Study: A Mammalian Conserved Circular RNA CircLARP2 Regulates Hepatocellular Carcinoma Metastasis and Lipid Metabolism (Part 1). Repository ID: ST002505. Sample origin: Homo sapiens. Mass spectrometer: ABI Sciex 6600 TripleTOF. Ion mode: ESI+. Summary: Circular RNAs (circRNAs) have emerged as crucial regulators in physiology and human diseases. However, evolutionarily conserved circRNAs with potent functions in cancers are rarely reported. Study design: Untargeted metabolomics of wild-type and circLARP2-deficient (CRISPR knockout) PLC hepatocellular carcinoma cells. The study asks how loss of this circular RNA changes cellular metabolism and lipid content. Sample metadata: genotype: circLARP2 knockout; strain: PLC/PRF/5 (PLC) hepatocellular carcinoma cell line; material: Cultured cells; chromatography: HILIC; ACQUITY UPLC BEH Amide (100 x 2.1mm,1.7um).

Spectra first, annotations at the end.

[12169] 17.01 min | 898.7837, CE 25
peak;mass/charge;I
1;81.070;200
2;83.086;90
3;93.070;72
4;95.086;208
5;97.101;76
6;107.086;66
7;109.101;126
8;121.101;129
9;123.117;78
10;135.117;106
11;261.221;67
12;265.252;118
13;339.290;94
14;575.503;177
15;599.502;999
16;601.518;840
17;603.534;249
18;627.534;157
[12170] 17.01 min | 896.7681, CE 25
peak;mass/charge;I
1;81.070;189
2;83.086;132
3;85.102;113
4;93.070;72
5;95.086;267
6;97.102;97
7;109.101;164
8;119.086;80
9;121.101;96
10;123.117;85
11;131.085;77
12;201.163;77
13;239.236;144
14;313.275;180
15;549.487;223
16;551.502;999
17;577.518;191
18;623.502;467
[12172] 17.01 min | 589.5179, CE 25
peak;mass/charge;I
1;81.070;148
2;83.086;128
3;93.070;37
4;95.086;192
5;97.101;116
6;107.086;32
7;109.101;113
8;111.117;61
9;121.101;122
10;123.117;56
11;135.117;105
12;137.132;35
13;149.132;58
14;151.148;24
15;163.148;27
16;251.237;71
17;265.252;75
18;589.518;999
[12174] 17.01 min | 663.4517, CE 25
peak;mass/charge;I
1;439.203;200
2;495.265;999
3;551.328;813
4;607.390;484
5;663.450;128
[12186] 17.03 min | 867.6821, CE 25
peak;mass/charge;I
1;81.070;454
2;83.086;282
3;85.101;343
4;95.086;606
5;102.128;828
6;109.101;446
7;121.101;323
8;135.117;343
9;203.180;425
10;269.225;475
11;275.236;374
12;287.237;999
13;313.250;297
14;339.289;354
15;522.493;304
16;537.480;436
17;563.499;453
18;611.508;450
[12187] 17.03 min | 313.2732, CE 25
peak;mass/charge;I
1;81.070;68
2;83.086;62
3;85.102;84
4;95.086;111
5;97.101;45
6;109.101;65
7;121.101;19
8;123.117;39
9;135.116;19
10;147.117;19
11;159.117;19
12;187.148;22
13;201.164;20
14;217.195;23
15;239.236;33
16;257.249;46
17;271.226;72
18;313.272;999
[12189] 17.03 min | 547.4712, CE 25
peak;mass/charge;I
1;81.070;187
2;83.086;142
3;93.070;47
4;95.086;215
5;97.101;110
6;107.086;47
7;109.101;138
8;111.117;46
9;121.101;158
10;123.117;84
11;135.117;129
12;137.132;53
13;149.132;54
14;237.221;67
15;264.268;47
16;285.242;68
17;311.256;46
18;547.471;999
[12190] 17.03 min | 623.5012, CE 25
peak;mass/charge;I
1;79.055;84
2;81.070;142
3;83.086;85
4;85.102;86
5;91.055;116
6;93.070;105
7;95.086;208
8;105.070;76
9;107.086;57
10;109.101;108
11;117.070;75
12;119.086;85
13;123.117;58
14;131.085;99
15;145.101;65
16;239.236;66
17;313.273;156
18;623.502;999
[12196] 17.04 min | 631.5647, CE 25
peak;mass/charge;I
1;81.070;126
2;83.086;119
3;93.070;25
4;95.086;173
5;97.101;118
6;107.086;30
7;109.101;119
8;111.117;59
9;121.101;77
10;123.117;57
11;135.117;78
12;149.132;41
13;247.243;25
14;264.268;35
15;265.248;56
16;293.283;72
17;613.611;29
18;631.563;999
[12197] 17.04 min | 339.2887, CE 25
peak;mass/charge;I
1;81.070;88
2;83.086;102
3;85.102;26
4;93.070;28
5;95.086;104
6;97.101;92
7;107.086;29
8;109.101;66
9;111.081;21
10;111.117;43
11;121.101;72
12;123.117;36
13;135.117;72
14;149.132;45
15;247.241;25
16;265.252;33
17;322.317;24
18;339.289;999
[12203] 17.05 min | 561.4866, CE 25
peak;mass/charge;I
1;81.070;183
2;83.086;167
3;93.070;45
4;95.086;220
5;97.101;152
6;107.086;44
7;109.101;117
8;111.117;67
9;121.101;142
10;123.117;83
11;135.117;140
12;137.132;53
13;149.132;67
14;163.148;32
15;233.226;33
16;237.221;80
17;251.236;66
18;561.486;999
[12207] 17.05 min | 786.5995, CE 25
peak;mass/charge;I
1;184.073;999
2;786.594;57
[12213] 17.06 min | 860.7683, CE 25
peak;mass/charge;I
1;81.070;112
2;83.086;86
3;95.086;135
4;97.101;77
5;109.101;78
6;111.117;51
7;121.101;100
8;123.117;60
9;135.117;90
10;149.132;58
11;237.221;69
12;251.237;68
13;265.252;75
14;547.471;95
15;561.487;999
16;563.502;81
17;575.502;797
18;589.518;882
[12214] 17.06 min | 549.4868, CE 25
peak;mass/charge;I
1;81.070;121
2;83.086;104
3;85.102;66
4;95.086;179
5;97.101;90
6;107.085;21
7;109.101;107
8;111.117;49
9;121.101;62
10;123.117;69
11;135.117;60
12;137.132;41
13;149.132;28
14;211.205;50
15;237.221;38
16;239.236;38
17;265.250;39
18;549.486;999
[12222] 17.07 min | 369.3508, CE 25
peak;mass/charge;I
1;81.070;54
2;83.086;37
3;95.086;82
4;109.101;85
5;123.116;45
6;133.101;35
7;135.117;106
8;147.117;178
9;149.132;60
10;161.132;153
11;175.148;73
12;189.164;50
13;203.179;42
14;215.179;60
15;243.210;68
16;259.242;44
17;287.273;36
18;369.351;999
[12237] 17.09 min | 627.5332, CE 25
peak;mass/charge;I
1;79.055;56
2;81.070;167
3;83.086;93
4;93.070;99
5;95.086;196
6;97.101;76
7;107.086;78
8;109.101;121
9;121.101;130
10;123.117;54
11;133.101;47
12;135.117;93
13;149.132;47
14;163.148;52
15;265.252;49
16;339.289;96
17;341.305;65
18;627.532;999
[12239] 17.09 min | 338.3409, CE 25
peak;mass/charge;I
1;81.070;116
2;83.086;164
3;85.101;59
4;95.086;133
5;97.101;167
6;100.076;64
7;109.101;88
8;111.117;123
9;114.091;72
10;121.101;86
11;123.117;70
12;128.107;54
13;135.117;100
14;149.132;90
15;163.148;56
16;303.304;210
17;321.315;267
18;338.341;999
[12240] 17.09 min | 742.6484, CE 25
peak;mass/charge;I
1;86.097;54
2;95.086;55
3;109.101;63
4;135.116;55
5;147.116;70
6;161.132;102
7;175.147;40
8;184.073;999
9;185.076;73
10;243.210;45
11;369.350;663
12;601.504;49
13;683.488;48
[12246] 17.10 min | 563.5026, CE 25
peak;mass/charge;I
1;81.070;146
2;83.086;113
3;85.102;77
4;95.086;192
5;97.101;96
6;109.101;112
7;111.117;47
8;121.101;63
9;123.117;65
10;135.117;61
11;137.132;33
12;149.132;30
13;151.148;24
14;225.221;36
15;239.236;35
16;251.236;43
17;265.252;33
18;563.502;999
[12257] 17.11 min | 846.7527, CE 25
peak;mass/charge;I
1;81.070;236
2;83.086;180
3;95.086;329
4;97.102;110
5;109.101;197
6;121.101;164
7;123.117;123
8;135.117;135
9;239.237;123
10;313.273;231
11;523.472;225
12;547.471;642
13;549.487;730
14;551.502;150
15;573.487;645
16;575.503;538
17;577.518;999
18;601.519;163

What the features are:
12169 (898.7837): Lipid: TG 54:5 (C57H100O6, [M+NH4]+). Only the total of carbons and double bonds is known.
Annotated peaks: 627.534 C41H71O4+; 603.534 C39H71O4+; 601.518 C39H69O4+; 599.502 C39H67O4+; 575.503 C37H67O4+; 339.290 C21H39O3+; 265.252 C18H33O+; 261.221 C18H29O+; 135.117 C10H15+; 123.117 C9H15+; 121.101 C9H13+; 109.101 C8H13+; 107.086 C8H11+; 97.101 C7H13+; 95.086 C7H11+; 93.070 C7H9+; 83.086 C6H11+; 81.070 C6H9+
12170 (896.7681): C57H102NO6+; most likely C57H98O6 as [M+NH4]+. No structure assigned. Class: Glycerolipids.
Annotated peaks: 623.502 C41H67O4+; 577.518 C37H69O4+; 551.502 C35H67O4+; 549.487 C35H65O4+; 313.275 C19H37O3+; 239.236 C16H31O+; 201.163 C15H21+; 131.085 C10H11+; 123.117 C9H15+; 121.101 C9H13+; 119.086 C9H11+; 109.101 C8H13+; 97.102 C7H13+; 95.086 C7H11+; 93.070 C7H9+; 85.102 C6H13+; 83.086 C6H11+; 81.070 C6H9+
12172 (589.5179): The ion is C38H69O4+. Class: Glycerolipids.
Annotated peaks: 589.518 C38H69O4+ precursor; 265.252 C18H33O+; 251.237 C17H31O+; 163.148 C12H19+; 151.148 C11H19+; 149.132 C11H17+; 137.132 C10H17+; 135.117 C10H15+; 123.117 C9H15+; 121.101 C9H13+; 111.117 C8H15+; 109.101 C8H13+; 107.086 C8H11+; 97.101 C7H13+; 95.086 C7H11+; 93.070 C7H9+; 83.086 C6H11+; 81.070 C6H9+
12174 (663.4517): Level 2: Tris(2,4-di-tert-butylphenyl)phosphate | C42H63O4P | [M+H]+ | CC(C)(C)c1ccc(OP(=O)(Oc2ccc(C(C)(C)C)cc2C(C)(C)C)Oc2ccc(C(C)(C)C)cc2C(C)(C)C)c(C(C)(C)C)c1 Stereochemistry is not determined.
Annotated peaks: 663.450 C42H64O4P+ precursor; 607.390 C38H56O4P+ loss of C4H8; 551.328 C34H48O4P+; 495.265 C30H40O4P+; 439.203 C26H32O4P+
12186 (867.6821): Best ion formula, uncertain: C53H96KO6+.
Annotated peaks: 537.480 C36H66K+; 339.289 C21H39O3+; 287.237 C20H31O+; 203.180 C15H23+; 135.117 C10H15+; 121.101 C9H13+; 109.101 C8H13+; 95.086 C7H11+; 85.101 C6H13+; 83.086 C6H11+; 81.070 C6H9+
12187 (313.2732): The ion is C19H37O3+. May be an in-source fragment. (p = 1.00).
Annotated peaks: 313.272 C19H37O3+ precursor; 239.236 C16H31O+ loss of C3H6O2; 217.195 C16H25+ loss of C3H12O3; 159.117 C12H15+; 147.117 C11H15+; 135.116 C10H15+; 123.117 C9H15+; 121.101 C9H13+; 109.101 C8H13+; 97.101 C7H13+; 95.086 C7H11+; 85.102 C6H13+; 83.086 C6H11+; 81.070 C6H9+
12189 (547.4712): The ion is C35H63O4+. Class: Glycerolipids. (p = 0.99).
Annotated peaks: 547.471 C35H63O4+ precursor; 285.242 C17H33O3+; 237.221 C16H29O+; 149.132 C11H17+; 137.132 C10H17+; 135.117 C10H15+; 123.117 C9H15+; 121.101 C9H13+; 111.117 C8H15+; 109.101 C8H13+; 107.086 C8H11+; 97.101 C7H13+; 95.086 C7H11+; 93.070 C7H9+; 83.086 C6H11+; 81.070 C6H9+
12190 (623.5012): C41H67O4+; most likely C41H68O5 as [M+H-H2O]+. No structure assigned. Class: Glycerolipids. (p = 0.94).
Annotated peaks: 623.502 C41H67O4+ precursor; 313.273 C19H37O3+; 239.236 C16H31O+; 145.101 C11H13+; 131.085 C10H11+; 123.117 C9H15+; 119.086 C9H11+; 117.070 C9H9+; 109.101 C8H13+; 107.086 C8H11+; 105.070 C8H9+; 95.086 C7H11+; 93.070 C7H9+; 91.055 C7H7+; 85.102 C6H13+; 83.086 C6H11+; 81.070 C6H9+; 79.055 C6H7+
12196 (631.5647): The ion is C41H75O4+. Class: Glycerolipids.
Annotated peaks: 631.563 C41H75O4+ precursor; 293.283 C20H37O+; 247.243 C18H31+; 149.132 C11H17+; 135.117 C10H15+; 123.117 C9H15+; 121.101 C9H13+; 111.117 C8H15+; 109.101 C8H13+; 107.086 C8H11+; 97.101 C7H13+; 95.086 C7H11+; 93.070 C7H9+; 83.086 C6H11+; 81.070 C6H9+
12197 (339.2887): The ion is C21H39O3+. Class: Glycerolipids. May be an in-source fragment. (p = 1.00).
Annotated peaks: 339.289 C21H39O3+ precursor; 265.252 C18H33O+ loss of C3H6O2; 149.132 C11H17+; 135.117 C10H15+; 123.117 C9H15+; 121.101 C9H13+; 111.117 C8H15+; 111.081 C7H11O+; 109.101 C8H13+; 107.086 C8H11+; 97.101 C7H13+; 95.086 C7H11+; 93.070 C7H9+; 85.102 C6H13+; 83.086 C6H11+; 81.070 C6H9+
12203 (561.4866): The ion is C36H65O4+. Class: Glycerolipids. (p = 1.00).
Annotated peaks: 561.486 C36H65O4+ precursor; 237.221 C16H29O+; 233.226 C17H29+; 163.148 C12H19+; 149.132 C11H17+; 137.132 C10H17+; 135.117 C10H15+; 123.117 C9H15+; 121.101 C9H13+; 111.117 C8H15+; 109.101 C8H13+; 107.086 C8H11+; 97.101 C7H13+; 95.086 C7H11+; 93.070 C7H9+; 83.086 C6H11+; 81.070 C6H9+
12207 (786.5995): The ion is C44H85NO8P+. Class: Glycerophospholipids.
Annotated peaks: 786.594 C44H85NO8P+ precursor; 184.073 C5H15NO4P+
12213 (860.7683): Lipid: TG 51:3 (C54H98O6, [M+NH4]+). Only the total of carbons and double bonds is known.
Annotated peaks: 589.518 C38H69O4+; 575.502 C37H67O4+; 563.502 C36H67O4+; 561.487 C36H65O4+; 547.471 C35H63O4+; 251.237 C17H31O+; 237.221 C16H29O+; 149.132 C11H17+; 135.117 C10H15+; 123.117 C9H15+; 121.101 C9H13+; 111.117 C8H15+; 109.101 C8H13+; 97.101 C7H13+; 95.086 C7H11+; 83.086 C6H11+; 81.070 C6H9+
12214 (549.4868): The ion is C35H65O4+. Class: Glycerolipids.
Annotated peaks: 549.486 C35H65O4+ precursor; 239.236 C16H31O+; 237.221 C16H29O+; 211.205 C14H27O+; 149.132 C11H17+; 137.132 C10H17+; 135.117 C10H15+; 123.117 C9H15+; 121.101 C9H13+; 111.117 C8H15+; 109.101 C8H13+; 107.085 C8H11+; 97.101 C7H13+; 95.086 C7H11+; 85.102 C6H13+; 83.086 C6H11+; 81.070 C6H9+
12222 (369.3508): The ion is C27H45+. Class: Steroids and steroid derivatives. (p = 1.00).
Annotated peaks: 369.351 C27H45+ precursor; 287.273 C21H35+ loss of C6H10; 259.242 C19H31+; 243.210 C18H27+; 215.179 C16H23+; 203.179 C15H23+; 189.164 C14H21+; 175.148 C13H19+; 161.132 C12H17+; 149.132 C11H17+; 147.117 C11H15+; 135.117 C10H15+; 133.101 C10H13+; 123.116 C9H15+; 109.101 C8H13+; 95.086 C7H11+; 83.086 C6H11+; 81.070 C6H9+
12237 (627.5332): The ion is C41H71O4+. Class: Glycerolipids.
Annotated peaks: 627.532 C41H71O4+ precursor; 341.305 C21H41O3+; 339.289 C21H39O3+; 163.148 C12H19+; 149.132 C11H17+; 135.117 C10H15+; 133.101 C10H13+; 123.117 C9H15+; 121.101 C9H13+; 109.101 C8H13+; 107.086 C8H11+; 97.101 C7H13+; 95.086 C7H11+; 93.070 C7H9+; 83.086 C6H11+; 81.070 C6H9+; 79.055 C6H7+
12239 (338.3409): C22H44NO+; most likely C22H43NO as [M+H]+. No structure assigned. Class: Fatty Acyls.
Annotated peaks: 338.341 C22H44NO+ precursor; 321.315 C22H41O+ loss of NH3; 303.304 C22H39+ loss of H2O + NH3; 163.148 C12H19+; 149.132 C11H17+; 135.117 C10H15+; 128.107 C7H14NO+; 123.117 C9H15+; 121.101 C9H13+; 114.091 C6H12NO+; 111.117 C8H15+; 109.101 C8H13+; 100.076 C5H10NO+; 97.101 C7H13+; 95.086 C7H11+; 85.101 C6H13+; 83.086 C6H11+; 81.070 C6H9+
12240 (742.6484): cholesteryl ester; CE 24:6; C51H80O2; [M+NH4]+.
Annotated peaks: 243.210 C18H27+; 161.132 C12H17+; 147.116 C11H15+; 135.116 C10H15+; 109.101 C8H13+; 95.086 C7H11+
12246 (563.5026): The ion is C36H67O4+. Class: Glycerolipids. (p = 0.99).
Annotated peaks: 563.502 C36H67O4+ precursor; 251.236 C17H31O+; 225.221 C15H29O+; 151.148 C11H19+; 149.132 C11H17+; 137.132 C10H17+; 135.117 C10H15+; 123.117 C9H15+; 121.101 C9H13+; 111.117 C8H15+; 109.101 C8H13+; 97.101 C7H13+; 95.086 C7H11+; 85.102 C6H13+; 83.086 C6H11+; 81.070 C6H9+
12257 (846.7527): Lipid: TG 50:3 (C53H96O6, [M+NH4]+).
Annotated peaks: 601.519 C39H69O4+; 577.518 C37H69O4+; 575.503 C37H67O4+; 573.487 C37H65O4+; 551.502 C35H67O4+; 549.487 C35H65O4+; 547.471 C35H63O4+; 523.472 C33H63O4+; 239.237 C16H31O+; 135.117 C10H15+; 123.117 C9H15+; 121.101 C9H13+; 109.101 C8H13+; 97.102 C7H13+; 95.086 C7H11+; 83.086 C6H11+; 81.070 C6H9+
